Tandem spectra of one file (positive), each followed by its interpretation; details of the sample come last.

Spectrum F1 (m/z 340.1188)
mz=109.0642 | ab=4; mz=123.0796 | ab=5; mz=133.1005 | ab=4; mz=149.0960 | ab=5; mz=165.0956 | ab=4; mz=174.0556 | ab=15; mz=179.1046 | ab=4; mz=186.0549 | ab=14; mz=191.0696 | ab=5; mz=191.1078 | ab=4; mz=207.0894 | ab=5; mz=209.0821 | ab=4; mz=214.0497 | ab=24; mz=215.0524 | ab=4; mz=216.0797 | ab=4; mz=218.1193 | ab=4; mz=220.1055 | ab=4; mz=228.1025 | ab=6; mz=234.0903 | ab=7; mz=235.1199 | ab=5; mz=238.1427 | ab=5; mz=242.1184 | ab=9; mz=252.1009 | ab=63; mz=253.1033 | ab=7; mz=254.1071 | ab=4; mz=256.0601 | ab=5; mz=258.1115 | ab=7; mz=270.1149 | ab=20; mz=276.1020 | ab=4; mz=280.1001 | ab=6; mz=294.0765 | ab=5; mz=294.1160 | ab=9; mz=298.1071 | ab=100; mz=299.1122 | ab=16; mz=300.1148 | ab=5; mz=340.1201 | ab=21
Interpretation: C19H18NO5+; most likely C19H17NO5 as [M+H]+. No structure assigned. RT = 3.7 min.
Fragment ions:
340.1201 = C19H18NO5+ (precursor)
298.1071 = C17H16NO4+ (loss of C2H2O)
294.0765 = C17H12NO4+ (loss of C2H6O)
258.1115 = C15H16NO3+ (loss of C4H2O2)
256.0601 = C14H10NO4+ (loss of C5H8O)
252.1009 = C16H14NO2+ (loss of C3H4O3)
242.1184 = C15H16NO2+ (loss of C4H2O3)
234.0903 = C16H12NO+
228.1025 = C14H14NO2+
216.0797 = C16H10N+
214.0497 = C12H8NO3+
191.0696 = C11H11O3+
186.0549 = C11H8NO2+
174.0556 = C10H8NO2+
149.0960 = C10H13O+

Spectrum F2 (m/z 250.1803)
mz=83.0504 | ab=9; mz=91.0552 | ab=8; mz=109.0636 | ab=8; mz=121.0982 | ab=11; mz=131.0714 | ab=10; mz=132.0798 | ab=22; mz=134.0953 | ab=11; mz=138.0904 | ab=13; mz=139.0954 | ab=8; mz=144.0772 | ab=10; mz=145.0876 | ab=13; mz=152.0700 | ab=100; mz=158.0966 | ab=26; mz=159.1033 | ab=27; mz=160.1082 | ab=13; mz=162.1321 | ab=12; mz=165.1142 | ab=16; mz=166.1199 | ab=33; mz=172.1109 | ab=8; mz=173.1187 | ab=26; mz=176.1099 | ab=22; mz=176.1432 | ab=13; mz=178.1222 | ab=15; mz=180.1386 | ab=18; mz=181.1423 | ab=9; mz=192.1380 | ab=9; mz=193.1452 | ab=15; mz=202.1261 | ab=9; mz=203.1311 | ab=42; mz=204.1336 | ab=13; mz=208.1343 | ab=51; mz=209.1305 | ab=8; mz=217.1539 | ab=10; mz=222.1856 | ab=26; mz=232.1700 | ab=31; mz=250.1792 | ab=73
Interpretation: C15H24NO2+; most likely C15H23NO2 as [M+H]+. No structure assigned. RT = 3.7 min.
Fragment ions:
250.1792 = C15H24NO2+ (precursor)
232.1700 = C15H22NO+ (loss of H2O)
222.1856 = C14H24NO+ (loss of CO)
208.1343 = C12H18NO2+ (loss of C3H6)
192.1380 = C12H18NO+ (loss of C3H6O)
180.1386 = C11H18NO+ (loss of C4H6O)
178.1222 = C11H16NO+ (loss of C4H8O)
176.1432 = C12H18N+ (loss of C3H6O2)
172.1109 = C12H14N+ (loss of C3H10O2)
152.0700 = C8H10NO2+ (loss of C7H14)
138.0904 = C8H12NO+
134.0953 = C9H12N+
132.0798 = C9H10N+
109.0636 = C7H9O+
91.0552 = C7H7+
Ranked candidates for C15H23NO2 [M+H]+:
2-butanoyl-5,5-dimethyl-3-prop-2-enyliminocyclohexan-1-one, C=CCN=C1CC(C)(C)CC(=O)C1C(=O)CCC, p=0.21
C=CCN=C(CCC)C1=C(O)CC(C)(C)CC1=O, p=0.08
CCN(C=CC=C1C(=O)CC(C)(C)CC1=O)CC, p=0.04
something else, p=0.67

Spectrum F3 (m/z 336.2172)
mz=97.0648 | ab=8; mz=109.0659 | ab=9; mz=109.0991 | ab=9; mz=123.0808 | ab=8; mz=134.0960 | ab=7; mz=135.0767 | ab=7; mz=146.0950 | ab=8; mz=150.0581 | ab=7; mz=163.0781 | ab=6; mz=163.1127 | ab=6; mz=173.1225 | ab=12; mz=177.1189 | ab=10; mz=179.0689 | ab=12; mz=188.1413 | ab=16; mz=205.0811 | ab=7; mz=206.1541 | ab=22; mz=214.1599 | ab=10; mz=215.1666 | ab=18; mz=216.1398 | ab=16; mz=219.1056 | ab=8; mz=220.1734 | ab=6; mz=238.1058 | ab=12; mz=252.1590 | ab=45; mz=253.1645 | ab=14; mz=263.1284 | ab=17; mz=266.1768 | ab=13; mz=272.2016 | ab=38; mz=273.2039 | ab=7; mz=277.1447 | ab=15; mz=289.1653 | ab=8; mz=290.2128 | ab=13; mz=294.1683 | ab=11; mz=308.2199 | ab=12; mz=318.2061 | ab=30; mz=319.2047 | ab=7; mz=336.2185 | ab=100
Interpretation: C19H30NO4+; most likely C19H29NO4 as [M+H]+. No structure assigned. RT = 3.9 min.
Fragment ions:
336.2185 = C19H30NO4+ (precursor)
318.2061 = C19H28NO3+ (loss of H2O)
308.2199 = C18H30NO3+ (loss of CO)
294.1683 = C16H24NO4+ (loss of C3H6)
290.2128 = C18H28NO2+ (loss of CH2O2)
277.1447 = C16H21O4+ (loss of C3H9N)
272.2016 = C18H26NO+ (loss of CH2O2 + H2O)
263.1284 = C15H19O4+ (loss of C4H11N)
252.1590 = C14H22NO3+ (loss of C5H8O)
238.1058 = C12H16NO4+ (loss of C7H14)
214.1599 = C15H20N+
206.1541 = C13H20NO+
179.0689 = C10H11O3+
163.1127 = C11H15O+
146.0950 = C10H12N+
134.0960 = C9H12N+
109.0659 = C7H9O+
97.0648 = C6H9O+
Ranked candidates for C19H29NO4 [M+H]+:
Cinnabaramide A, CCCCCCC1C(=O)NC2(C(O)C3C=CCCC3)C(=O)OC12C, p=0.21
something else, p=0.79

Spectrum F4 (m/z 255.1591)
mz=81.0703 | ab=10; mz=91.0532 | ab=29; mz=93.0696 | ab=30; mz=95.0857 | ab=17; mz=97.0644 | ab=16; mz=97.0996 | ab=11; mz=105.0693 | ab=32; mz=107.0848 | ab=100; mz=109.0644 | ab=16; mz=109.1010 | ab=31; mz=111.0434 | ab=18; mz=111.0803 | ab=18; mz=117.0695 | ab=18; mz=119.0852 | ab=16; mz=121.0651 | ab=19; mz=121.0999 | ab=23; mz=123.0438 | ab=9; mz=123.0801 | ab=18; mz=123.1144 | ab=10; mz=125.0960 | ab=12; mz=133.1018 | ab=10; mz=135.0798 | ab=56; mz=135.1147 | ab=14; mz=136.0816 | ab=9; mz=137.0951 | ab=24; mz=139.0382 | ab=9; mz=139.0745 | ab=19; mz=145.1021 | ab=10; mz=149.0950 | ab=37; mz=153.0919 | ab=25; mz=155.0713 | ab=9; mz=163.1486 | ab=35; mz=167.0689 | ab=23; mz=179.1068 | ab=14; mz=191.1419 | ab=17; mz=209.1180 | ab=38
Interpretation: C14H23O4+; most likely C14H22O4 as [M+H]+. No structure assigned. RT = 4.0 min.
Fragment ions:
209.1180 = C12H17O3+ (loss of C2H6O)
191.1419 = C13H19O+ (loss of CH2O2 + H2O)
179.1068 = C11H15O2+ (loss of C3H8O2)
167.0689 = C9H11O3+ (loss of C5H12O)
163.1486 = C12H19+ (loss of C2H4O4)
155.0713 = C8H11O3+
153.0919 = C9H13O2+
149.0950 = C10H13O+
145.1021 = C11H13+
139.0745 = C8H11O2+
139.0382 = C7H7O3+
137.0951 = C9H13O+
135.0798 = C9H11O+
133.1018 = C10H13+
125.0960 = C8H13O+
121.0999 = C9H13+
121.0651 = C8H9O+
119.0852 = C9H11+
117.0695 = C9H9+
111.0803 = C7H11O+
111.0434 = C6H7O2+
109.1010 = C8H13+
109.0644 = C7H9O+
107.0848 = C8H11+
105.0693 = C8H9+
97.0644 = C6H9O+
95.0857 = C7H11+
93.0696 = C7H9+
91.0532 = C7H7+
81.0703 = C6H9+
Ranked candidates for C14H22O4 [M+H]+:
C=C1C(=O)OC(CCCCCCCC)C1C(=O)O, p=0.46
CC(C)CCC1OC(=O)C(C(=O)CC(C)C)=C1O, p=0.03
CC(C)C1CC(C2CC(C(C)C)C(=O)O2)OC1=O, p=0.03
something else, p=0.48

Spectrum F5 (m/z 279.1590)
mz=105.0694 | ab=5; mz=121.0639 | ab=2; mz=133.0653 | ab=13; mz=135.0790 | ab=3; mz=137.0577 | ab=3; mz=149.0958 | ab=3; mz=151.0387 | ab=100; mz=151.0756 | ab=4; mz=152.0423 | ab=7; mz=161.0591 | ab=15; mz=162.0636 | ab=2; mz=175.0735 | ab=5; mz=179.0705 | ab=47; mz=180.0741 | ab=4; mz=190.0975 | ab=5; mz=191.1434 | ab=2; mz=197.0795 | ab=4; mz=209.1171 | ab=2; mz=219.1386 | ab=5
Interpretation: The ion is C16H23O4+. RT = 4.0 min.
Fragment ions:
219.1386 = C14H19O2+ (loss of C2H4O2)
179.0705 = C10H11O3+
175.0735 = C11H11O2+
161.0591 = C10H9O2+
151.0756 = C9H11O2+
151.0387 = C8H7O3+
133.0653 = C9H9O+
105.0694 = C8H9+

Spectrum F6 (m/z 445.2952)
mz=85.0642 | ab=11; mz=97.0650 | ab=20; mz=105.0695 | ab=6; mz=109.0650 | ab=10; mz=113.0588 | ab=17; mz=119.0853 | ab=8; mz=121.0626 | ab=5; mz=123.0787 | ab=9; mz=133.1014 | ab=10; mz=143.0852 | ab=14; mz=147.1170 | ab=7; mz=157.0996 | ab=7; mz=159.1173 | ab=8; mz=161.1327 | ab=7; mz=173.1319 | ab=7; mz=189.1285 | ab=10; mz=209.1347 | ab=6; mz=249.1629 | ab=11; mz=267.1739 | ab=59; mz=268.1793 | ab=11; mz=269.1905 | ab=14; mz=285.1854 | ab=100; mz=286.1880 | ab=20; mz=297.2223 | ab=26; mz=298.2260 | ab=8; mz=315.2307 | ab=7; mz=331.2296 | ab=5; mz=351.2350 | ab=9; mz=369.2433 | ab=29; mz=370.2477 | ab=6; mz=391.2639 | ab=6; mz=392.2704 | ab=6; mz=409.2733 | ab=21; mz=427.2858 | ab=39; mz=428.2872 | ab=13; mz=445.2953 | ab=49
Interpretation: C27H41O5+; most likely C27H40O5 as [M+H]+. No structure assigned. RT = 4.0 min.
Fragment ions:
445.2953 = C27H41O5+ (precursor)
427.2858 = C27H39O4+ (loss of H2O)
409.2733 = C27H37O3+ (loss of 2 H2O)
391.2639 = C27H35O2+ (loss of 3 H2O)
369.2433 = C24H33O3+ (loss of C3H8O2)
315.2307 = C21H31O2+
297.2223 = C21H29O+
285.1854 = C19H25O2+
269.1905 = C19H25O+
267.1739 = C19H23O+
189.1285 = C13H17O+
173.1319 = C13H17+
161.1327 = C12H17+
159.1173 = C12H15+
157.0996 = C12H13+
147.1170 = C11H15+
143.0852 = C11H11+
133.1014 = C10H13+
119.0853 = C9H11+
113.0588 = C6H9O2+
109.0650 = C7H9O+
105.0695 = C8H9+
97.0650 = C6H9O+
85.0642 = C5H9O+

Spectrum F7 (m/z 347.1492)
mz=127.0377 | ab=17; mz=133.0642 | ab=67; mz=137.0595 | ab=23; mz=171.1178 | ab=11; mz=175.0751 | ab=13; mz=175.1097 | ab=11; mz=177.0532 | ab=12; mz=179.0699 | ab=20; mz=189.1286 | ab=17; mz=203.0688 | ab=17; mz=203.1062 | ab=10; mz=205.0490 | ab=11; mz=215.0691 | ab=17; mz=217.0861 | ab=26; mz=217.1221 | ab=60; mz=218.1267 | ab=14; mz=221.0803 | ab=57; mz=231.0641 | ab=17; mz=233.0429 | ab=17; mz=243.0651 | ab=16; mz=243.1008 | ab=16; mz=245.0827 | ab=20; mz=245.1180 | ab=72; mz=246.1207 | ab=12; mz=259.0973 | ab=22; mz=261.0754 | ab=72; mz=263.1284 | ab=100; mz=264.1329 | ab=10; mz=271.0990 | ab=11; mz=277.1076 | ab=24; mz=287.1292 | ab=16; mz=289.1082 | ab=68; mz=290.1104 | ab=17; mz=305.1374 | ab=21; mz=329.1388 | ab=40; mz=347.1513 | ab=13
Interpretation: C19H23O6+; most likely C19H22O6 as [M+H]+. No structure assigned. RT = 4.0 min.
Fragment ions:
347.1513 = C19H23O6+ (precursor)
329.1388 = C19H21O5+ (loss of H2O)
305.1374 = C17H21O5+ (loss of C2H2O)
289.1082 = C16H17O5+ (loss of C3H6O)
287.1292 = C17H19O4+ (loss of C2H4O2)
277.1076 = C15H17O5+ (loss of C4H6O)
263.1284 = C15H19O4+ (loss of C4H4O2)
261.0754 = C14H13O5+ (loss of C5H10O)
259.0973 = C15H15O4+ (loss of C4H8O2)
245.1180 = C15H17O3+
243.1008 = C15H15O3+
243.0651 = C14H11O4+
233.0429 = C12H9O5+
231.0641 = C13H11O4+
221.0803 = C12H13O4+
217.1221 = C14H17O2+
217.0861 = C13H13O3+
215.0691 = C13H11O3+
205.0490 = C11H9O4+
203.1062 = C13H15O2+
203.0688 = C12H11O3+
189.1286 = C13H17O+
179.0699 = C10H11O3+
177.0532 = C10H9O3+
175.0751 = C11H11O2+
171.1178 = C13H15+
133.0642 = C9H9O+
127.0377 = C6H7O3+

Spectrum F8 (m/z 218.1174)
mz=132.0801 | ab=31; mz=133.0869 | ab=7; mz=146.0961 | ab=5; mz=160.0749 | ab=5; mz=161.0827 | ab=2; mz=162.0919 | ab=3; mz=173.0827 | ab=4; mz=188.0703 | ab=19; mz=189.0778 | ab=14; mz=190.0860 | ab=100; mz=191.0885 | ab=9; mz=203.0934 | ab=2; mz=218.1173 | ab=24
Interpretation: The ion is C13H16NO2+. RT = 4.0 min.
Fragment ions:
218.1173 = C13H16NO2+ (precursor)
190.0860 = C11H12NO2+ (loss of C2H4)
188.0703 = C11H10NO2+ (loss of C2H6)
160.0749 = C10H10NO+ (loss of C3H6O)
146.0961 = C10H12N+ (loss of C3H4O2)
132.0801 = C9H10N+ (loss of C4H6O2)

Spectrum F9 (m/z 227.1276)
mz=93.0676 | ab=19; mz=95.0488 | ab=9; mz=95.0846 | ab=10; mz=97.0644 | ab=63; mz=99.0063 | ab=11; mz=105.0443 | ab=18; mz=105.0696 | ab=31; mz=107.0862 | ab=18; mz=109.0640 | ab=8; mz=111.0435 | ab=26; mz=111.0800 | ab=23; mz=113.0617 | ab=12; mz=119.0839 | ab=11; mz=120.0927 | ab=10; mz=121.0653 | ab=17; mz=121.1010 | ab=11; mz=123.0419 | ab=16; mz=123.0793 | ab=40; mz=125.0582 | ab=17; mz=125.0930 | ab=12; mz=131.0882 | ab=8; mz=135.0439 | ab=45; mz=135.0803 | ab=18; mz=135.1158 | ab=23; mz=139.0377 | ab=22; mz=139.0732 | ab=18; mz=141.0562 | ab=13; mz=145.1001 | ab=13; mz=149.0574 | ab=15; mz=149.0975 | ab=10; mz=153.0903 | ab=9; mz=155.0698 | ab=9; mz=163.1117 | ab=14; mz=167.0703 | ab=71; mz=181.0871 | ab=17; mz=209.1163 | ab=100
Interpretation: C12H19O4+; most likely C12H18O4 as [M+H]+. No structure assigned. RT = 4.1 min.
Fragment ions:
209.1163 = C12H17O3+ (loss of H2O)
181.0871 = C10H13O3+ (loss of C2H6O)
167.0703 = C9H11O3+ (loss of C3H8O)
163.1117 = C11H15O+ (loss of CH2O2 + H2O)
155.0698 = C8H11O3+ (loss of C4H8O)
153.0903 = C9H13O2+ (loss of C3H6O2)
145.1001 = C11H13+ (loss of CH6O4)
139.0377 = C7H7O3+ (loss of C5H12O)
135.1158 = C10H15+ (loss of C2H4O4)
135.0803 = C9H11O+ (loss of C3H8O3)
125.0582 = C7H9O2+
121.1010 = C9H13+
121.0653 = C8H9O+
111.0800 = C7H11O+
111.0435 = C6H7O2+
109.0640 = C7H9O+
107.0862 = C8H11+
105.0696 = C8H9+
99.0063 = C4H3O3+
97.0644 = C6H9O+
95.0846 = C7H11+
95.0488 = C6H7O+

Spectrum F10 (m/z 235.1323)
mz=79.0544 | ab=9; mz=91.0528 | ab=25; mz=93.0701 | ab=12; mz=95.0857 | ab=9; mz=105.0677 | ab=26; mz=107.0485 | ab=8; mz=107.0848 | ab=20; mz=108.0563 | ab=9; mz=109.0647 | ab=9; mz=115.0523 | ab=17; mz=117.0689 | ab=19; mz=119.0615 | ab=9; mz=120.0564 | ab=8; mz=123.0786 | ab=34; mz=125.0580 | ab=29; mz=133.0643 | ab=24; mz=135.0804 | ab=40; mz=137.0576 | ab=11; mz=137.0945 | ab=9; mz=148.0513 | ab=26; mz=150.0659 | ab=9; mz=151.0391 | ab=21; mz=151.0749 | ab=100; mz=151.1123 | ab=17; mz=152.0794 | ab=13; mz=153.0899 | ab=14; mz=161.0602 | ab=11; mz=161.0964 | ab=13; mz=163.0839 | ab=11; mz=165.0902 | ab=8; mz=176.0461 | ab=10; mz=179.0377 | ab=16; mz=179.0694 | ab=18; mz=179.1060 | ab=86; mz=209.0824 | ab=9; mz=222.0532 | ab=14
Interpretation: The ion is C14H19O3+. RT = 4.2 min.
Fragment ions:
179.1060 = C11H15O2+ (loss of C3H4O)
179.0694 = C10H11O3+ (loss of C4H8)
165.0902 = C10H13O2+ (loss of C4H6O)
161.0964 = C11H13O+ (loss of C3H6O2)
161.0602 = C10H9O2+ (loss of C4H10O)
153.0899 = C9H13O2+ (loss of C5H6O)
151.1123 = C10H15O+ (loss of C4H4O2)
151.0749 = C9H11O2+ (loss of C5H8O)
151.0391 = C8H7O3+ (loss of C6H12)
137.0945 = C9H13O+ (loss of C5H6O2)
135.0804 = C9H11O+
133.0643 = C9H9O+
117.0689 = C9H9+
109.0647 = C7H9O+
107.0848 = C8H11+
107.0485 = C7H7O+
95.0857 = C7H11+
93.0701 = C7H9+
91.0528 = C7H7+
79.0544 = C6H7+

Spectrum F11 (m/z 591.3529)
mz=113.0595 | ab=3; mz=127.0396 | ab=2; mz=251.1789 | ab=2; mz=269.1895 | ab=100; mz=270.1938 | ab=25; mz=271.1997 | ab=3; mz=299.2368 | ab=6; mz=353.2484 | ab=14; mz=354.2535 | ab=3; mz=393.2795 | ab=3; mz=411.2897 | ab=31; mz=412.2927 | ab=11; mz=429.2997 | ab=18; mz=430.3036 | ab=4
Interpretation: C33H51O9+; most likely C33H50O9 as [M+H]+. No structure assigned. Likely class: Steroids and steroid derivatives. RT = 4.2 min.
Fragment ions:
429.2997 = C27H41O4+
411.2897 = C27H39O3+
353.2484 = C24H33O2+
299.2368 = C21H31O+
269.1895 = C19H25O+

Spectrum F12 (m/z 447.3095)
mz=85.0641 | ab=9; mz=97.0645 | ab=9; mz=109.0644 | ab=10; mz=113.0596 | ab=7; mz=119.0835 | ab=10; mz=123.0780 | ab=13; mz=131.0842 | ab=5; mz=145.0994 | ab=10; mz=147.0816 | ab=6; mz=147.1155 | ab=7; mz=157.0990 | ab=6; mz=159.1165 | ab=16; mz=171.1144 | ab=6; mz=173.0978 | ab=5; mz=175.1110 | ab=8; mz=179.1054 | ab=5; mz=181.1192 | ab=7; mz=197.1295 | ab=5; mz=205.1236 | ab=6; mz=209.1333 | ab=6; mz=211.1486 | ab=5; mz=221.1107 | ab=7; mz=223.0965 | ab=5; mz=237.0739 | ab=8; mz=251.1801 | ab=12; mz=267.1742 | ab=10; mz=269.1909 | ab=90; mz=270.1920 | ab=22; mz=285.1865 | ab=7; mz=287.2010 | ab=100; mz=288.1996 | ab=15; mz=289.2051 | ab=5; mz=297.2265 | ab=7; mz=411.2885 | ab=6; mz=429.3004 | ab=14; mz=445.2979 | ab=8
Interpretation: The ion is C27H43O5+. RT = 4.5 min.
Fragment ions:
429.3004 = C27H41O4+ (loss of H2O)
411.2885 = C27H39O3+ (loss of 2 H2O)
287.2010 = C19H27O2+
285.1865 = C19H25O2+
269.1909 = C19H25O+
237.0739 = C12H13O5+
223.0965 = C12H15O4+
211.1486 = C16H19+
209.1333 = C16H17+
205.1236 = C13H17O2+
179.1054 = C11H15O2+
175.1110 = C12H15O+
159.1165 = C12H15+
147.1155 = C11H15+
131.0842 = C10H11+
113.0596 = C6H9O2+
109.0644 = C7H9O+
97.0645 = C6H9O+
85.0641 = C5H9O+

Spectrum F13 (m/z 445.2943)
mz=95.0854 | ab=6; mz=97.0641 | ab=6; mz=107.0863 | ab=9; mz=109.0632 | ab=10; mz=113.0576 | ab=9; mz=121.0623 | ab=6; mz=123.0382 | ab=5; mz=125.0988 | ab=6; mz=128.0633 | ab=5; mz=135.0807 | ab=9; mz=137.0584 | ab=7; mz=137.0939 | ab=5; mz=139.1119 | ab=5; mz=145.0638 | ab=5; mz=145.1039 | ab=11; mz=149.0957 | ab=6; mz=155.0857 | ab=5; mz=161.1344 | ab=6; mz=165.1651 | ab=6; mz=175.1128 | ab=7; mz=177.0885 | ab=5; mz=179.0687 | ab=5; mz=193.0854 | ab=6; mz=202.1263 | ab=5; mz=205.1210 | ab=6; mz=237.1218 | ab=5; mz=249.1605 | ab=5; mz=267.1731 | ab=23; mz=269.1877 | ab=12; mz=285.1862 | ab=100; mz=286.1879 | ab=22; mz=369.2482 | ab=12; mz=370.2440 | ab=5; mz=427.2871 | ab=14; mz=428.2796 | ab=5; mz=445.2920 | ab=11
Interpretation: The ion is C27H41O5+. Likely class: Steroids and steroid derivatives. RT = 4.7 min.
Fragment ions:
445.2920 = C27H41O5+ (precursor)
285.1862 = C19H25O2+
269.1877 = C19H25O+
267.1731 = C19H23O+
205.1210 = C13H17O2+
193.0854 = C11H13O3+
179.0687 = C10H11O3+
175.1128 = C12H15O+
155.0857 = C12H11+
149.0957 = C10H13O+
145.0638 = C10H9O+
139.1119 = C9H15O+
135.0807 = C9H11O+
107.0863 = C8H11+
97.0641 = C6H9O+
95.0854 = C7H11+

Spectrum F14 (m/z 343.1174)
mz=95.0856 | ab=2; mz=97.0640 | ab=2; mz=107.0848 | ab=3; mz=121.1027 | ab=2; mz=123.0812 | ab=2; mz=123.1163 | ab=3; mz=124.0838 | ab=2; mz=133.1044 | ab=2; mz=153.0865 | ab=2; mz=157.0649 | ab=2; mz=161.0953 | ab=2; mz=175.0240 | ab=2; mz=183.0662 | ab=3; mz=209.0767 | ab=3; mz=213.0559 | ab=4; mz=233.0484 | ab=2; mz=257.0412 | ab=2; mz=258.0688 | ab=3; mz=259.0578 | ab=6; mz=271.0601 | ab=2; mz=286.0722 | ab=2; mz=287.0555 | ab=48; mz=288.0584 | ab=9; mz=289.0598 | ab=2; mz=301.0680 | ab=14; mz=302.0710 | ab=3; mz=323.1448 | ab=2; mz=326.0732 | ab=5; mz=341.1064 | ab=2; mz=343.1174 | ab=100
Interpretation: C19H19O6+; most likely C19H18O6 as [M+H]+. No structure assigned. RT = 4.8 min.
Fragment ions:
343.1174 = C19H19O6+ (precursor)
301.0680 = C16H13O6+ (loss of C3H6)
287.0555 = C15H11O6+ (loss of C4H8)
271.0601 = C15H11O5+ (loss of C4H8O)
259.0578 = C14H11O5+ (loss of C5H8O)
213.0559 = C13H9O3+
183.0662 = C9H11O4+
107.0848 = C8H11+
95.0856 = C7H11+
Ranked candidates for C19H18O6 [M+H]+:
C=CC(C)(C)c1c(O)c2c3c(c(O)cc(C)c3c1O)C(O)=C(O)C2=O, p=0.19
1,4,6-Trihydroxy-5-methoxy-7-prenylxanthone, COc1c(O)c(CC=C(C)C)cc2c(=O)c3c(O)ccc(O)c3oc12, p=0.07
Umbilicaxanthone A, COc1cc(CC=C(C)C)c(O)c2c(=O)c3cc(O)cc(O)c3oc12, p=0.07
something else, p=0.67

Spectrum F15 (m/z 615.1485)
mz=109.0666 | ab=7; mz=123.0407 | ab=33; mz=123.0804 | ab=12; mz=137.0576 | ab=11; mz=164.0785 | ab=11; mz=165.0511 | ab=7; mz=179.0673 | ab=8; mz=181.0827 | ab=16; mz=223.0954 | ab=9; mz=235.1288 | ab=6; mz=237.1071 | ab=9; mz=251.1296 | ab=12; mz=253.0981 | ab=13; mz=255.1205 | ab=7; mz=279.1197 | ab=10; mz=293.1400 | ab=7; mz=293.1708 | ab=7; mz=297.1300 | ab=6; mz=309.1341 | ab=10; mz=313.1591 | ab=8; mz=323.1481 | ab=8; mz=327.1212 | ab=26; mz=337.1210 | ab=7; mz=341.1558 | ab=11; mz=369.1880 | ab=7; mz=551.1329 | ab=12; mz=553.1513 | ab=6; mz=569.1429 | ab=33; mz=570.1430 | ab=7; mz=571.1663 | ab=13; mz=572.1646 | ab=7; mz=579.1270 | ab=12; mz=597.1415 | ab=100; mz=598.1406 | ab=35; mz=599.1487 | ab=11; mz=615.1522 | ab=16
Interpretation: The ion is C33H27O12+. RT = 5.4 min.
Fragment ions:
615.1522 = C33H27O12+ (precursor)
597.1415 = C33H25O11+ (loss of H2O)
579.1270 = C33H23O10+ (loss of 2 H2O)
569.1429 = C32H25O10+ (loss of CH2O2)
553.1513 = C32H25O9+ (loss of CH2O3)
551.1329 = C32H23O9+ (loss of CH2O2 + H2O)
341.1558 = C24H21O2+
337.1210 = C24H17O2+
327.1212 = C19H19O5+
313.1591 = C23H21O+
223.0954 = C12H15O4+

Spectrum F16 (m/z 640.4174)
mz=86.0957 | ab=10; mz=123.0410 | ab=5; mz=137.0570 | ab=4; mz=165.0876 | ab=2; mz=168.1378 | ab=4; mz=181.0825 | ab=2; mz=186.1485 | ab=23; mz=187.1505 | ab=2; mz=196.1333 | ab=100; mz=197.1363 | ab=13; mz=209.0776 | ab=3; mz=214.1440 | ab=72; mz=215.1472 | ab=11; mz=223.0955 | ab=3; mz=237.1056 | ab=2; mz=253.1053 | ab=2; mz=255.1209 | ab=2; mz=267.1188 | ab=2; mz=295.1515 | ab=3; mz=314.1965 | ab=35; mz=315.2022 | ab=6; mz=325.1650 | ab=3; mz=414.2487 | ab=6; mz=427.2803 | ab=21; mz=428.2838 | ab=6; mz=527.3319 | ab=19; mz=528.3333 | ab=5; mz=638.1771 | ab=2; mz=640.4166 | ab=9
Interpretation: Neutral formula C33H57N3O9 ([M+H]+); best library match Enniatin B, SMILES CC(C)C1OC(=O)C(C(C)C)N(C)C(=O)C(C(C)C)OC(=O)C(C(C)C)N(C)C(=O)C(C(C)C)OC(=O)C(C(C)C)N(C)C1=O. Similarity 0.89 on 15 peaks. RT = 5.6 min.
Fragment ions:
640.4166 = C33H58N3O9+ (precursor)
427.2803 = C22H39N2O6+
414.2487 = C21H36NO7+
314.1965 = C16H28NO5+
214.1440 = C11H20NO3+
196.1333 = C11H18NO2+
186.1485 = C10H20NO2+
168.1378 = C10H18NO+
86.0957 = C5H12N+

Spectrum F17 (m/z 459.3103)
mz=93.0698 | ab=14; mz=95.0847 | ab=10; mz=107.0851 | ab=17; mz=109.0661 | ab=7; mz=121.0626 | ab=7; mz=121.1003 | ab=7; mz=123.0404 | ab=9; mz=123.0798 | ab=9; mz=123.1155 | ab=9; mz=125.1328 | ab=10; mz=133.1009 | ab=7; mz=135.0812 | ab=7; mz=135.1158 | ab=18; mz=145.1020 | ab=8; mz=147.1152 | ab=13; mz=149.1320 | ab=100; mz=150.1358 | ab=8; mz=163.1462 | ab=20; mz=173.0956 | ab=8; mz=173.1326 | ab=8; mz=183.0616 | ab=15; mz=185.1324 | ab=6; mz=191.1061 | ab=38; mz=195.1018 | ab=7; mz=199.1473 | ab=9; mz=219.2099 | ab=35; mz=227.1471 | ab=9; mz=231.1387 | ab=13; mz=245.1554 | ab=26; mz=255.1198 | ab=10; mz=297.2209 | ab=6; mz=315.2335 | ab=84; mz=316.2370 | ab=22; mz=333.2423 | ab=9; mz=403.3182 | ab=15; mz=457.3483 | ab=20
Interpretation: C28H43O5+; most likely C28H42O5 as [M+H]+. No structure assigned. Likely class: Prenol lipids. RT = 6.0 min.
Fragment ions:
403.3182 = C26H43O3+ (loss of C2O2)
333.2423 = C21H33O3+
315.2335 = C21H31O2+
297.2209 = C21H29O+
231.1387 = C15H19O2+
219.2099 = C16H27+
199.1473 = C15H19+
195.1018 = C11H15O3+
191.1061 = C12H15O2+
185.1324 = C14H17+
173.1326 = C13H17+
173.0956 = C12H13O+
149.1320 = C11H17+
147.1152 = C11H15+
145.1020 = C11H13+
135.1158 = C10H15+
135.0812 = C9H11O+
133.1009 = C10H13+
125.1328 = C9H17+
123.1155 = C9H15+
121.1003 = C9H13+
107.0851 = C8H11+
95.0847 = C7H11+
93.0698 = C7H9+
Ranked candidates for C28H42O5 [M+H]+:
Chaxine B, CC(C)C(C)C=CC(C)C1CCC2C(=CC(=O)OC3(C)CCC(O)CC3=O)C(=O)CCC21C, p=0.41
CC(C)C(C)C=CC(C)C1CCC2C(=CC(=O)OC3CCC(C)(O)C(=O)C3)C(=O)CCC21C, p=0.16
something else, p=0.43

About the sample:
Listed for the study as a whole: Acremonium antarcticum, Acremonium blochii, Acremonium furcatum, Acremonium persicinum
Mass spectrometer: impact HD
Preparation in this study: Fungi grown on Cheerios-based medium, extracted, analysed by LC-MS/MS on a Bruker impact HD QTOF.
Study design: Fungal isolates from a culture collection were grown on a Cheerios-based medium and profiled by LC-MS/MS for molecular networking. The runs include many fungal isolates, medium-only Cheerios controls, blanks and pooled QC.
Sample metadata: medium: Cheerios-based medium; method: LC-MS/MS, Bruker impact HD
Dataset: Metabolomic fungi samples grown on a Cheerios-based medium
